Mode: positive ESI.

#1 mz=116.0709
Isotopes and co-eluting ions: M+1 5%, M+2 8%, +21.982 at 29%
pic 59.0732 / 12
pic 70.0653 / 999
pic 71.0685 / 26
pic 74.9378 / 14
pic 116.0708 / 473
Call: Proline, O=C(O)C1CCCN1; C5H9NO2, [M+H]+. No standard was run. Class: Carboxylic acids and derivatives. tR 0.8 min. Collision energy 30.
Possible structures for C5H9NO2 [M+H]+ (probability): Proline, O=C(O)C1CCCN1: 0.92 | not listed: 0.08

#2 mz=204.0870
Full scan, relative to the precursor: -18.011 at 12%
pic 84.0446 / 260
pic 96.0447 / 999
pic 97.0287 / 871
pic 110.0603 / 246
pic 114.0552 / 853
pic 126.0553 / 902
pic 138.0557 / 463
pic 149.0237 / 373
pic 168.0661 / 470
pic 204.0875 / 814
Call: Fragment formulas: 168.0661 C8H10NO3+, 138.0557 C7H8NO2+, 126.0553 C6H8NO2+, 114.0552 C5H8NO2+, 97.0287 C5H5O2+, 96.0447 C5H6NO+. The ion is C8H14NO5+. Class: Organooxygen compounds. tR 0.8 min. Collision energy 30.

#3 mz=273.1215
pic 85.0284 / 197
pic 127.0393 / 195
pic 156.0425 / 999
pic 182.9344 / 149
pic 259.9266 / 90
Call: The ion is C10H22KN2O4+. This ion alone may not settle the call. tR 0.8 min. Collision energy 30.

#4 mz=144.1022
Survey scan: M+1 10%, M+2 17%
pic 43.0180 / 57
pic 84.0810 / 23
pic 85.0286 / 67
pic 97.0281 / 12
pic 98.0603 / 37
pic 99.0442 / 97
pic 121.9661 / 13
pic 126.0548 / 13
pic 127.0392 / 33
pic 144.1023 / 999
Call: Main product ions: 99.0442 C5H7O2+, 98.0603 C5H8NO+, 85.0286 C4H5O2+, 43.0180 C2H3O+. The ion is C7H14NO2+. tR 0.8 min. Collision energy 30.

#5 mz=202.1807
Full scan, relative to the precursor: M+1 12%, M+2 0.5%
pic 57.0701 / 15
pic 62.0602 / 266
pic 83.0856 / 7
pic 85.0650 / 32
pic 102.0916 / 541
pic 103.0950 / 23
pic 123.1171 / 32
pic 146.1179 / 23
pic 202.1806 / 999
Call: The ion is C11H24NO2+. Class: Piperidines. tR 0.9 min. Collision energy 30.

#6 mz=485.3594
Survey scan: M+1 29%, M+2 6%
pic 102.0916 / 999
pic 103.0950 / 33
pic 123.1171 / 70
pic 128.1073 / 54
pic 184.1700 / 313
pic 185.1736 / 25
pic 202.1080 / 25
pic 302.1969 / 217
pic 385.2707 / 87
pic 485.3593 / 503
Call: Fragments: 385.2707 C20H37N2O5+, 302.1969 C15H28NO5+, 184.1700 C11H22NO+, 102.0916 C5H12NO+. Likely formula C26H48N2O6 ([M+H]+, ion C26H49N2O6+). Class: Piperidines. tR 0.9 min. Collision energy 30.
Possible structures for C26H48N2O6 [M+H]+ (probability): CC1(C)CC(OC(=O)CCC(=O)OC2CC(C)(C)N(CCO)C(C)(C)C2)CC(C)(C)N1CCO: 0.49 | CCON1C(C)(C)CC(OC(=O)CCC(=O)OC2CC(C)(C)N(OCC)C(C)(C)C2)CC1(C)C: 0.05 | not listed: 0.46

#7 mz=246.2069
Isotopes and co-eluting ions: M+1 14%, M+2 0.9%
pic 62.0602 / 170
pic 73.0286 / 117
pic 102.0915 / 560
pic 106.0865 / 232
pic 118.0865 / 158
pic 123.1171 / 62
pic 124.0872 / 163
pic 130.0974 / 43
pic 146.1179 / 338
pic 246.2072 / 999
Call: Likely formula C13H27NO3 ([M+H]+, ion C13H28NO3+). tR 0.9 min. Collision energy 30.
Possible structures for C13H27NO3 [M+H]+ (probability): CC1(C)CC(O)CC(C)(C)N1CCOCCO (in silico): 0.18 | CC1(C)CC(OCCO)CC(C)(C)N1CCO: 0.05 | CC(C)(O)CON1C(C)(C)CC(O)CC1(C)C: 0.03 | not listed: 0.74

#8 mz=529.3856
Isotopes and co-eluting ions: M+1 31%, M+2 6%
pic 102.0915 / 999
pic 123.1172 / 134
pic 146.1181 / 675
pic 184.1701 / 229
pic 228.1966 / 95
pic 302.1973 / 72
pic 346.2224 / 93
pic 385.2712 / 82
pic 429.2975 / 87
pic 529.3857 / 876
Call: The ion is C28H53N2O7+. tR 0.9 min. Collision energy 30.

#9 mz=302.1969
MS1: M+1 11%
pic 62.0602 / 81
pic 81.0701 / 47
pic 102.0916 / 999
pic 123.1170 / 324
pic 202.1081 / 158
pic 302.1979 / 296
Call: Assigned ions: 202.1081 C9H16NO4+, 123.1170 C9H15+, 102.0916 C5H12NO+, 81.0701 C6H9+, 62.0602 C2H8NO+. The ion is C15H28NO5+. tR 0.9 min. Collision energy 30.

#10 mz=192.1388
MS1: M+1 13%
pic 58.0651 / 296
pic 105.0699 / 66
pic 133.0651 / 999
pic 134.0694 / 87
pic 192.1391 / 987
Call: The ion is C12H18NO+. tR 0.9 min. Collision energy 30.
Possible structures for C12H18NO [M]+ (probability): (4-acetylphenyl)methyl-trimethylazanium, CC(=O)c1ccc(C[N+](C)(C)C)cc1: 0.30 | not listed: 0.70

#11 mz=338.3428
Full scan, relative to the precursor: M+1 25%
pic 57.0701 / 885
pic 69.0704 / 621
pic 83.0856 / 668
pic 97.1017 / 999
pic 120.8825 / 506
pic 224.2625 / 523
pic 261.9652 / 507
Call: The ion is C22H44NO+. tR 1.0 min. Collision energy 30.

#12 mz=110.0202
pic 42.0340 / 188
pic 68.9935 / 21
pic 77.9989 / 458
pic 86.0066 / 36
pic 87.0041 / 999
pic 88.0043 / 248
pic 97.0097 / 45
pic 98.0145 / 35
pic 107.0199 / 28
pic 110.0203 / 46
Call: No annotation. tR 1.1 min. Collision energy 30.

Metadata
Instrument: Thermo Orbitrap Exploris 120
Method: positive ion mode
Material: sterilized milk culture
Strain: isolate DR1
Treatment: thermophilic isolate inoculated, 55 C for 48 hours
Group: thermophile
Sample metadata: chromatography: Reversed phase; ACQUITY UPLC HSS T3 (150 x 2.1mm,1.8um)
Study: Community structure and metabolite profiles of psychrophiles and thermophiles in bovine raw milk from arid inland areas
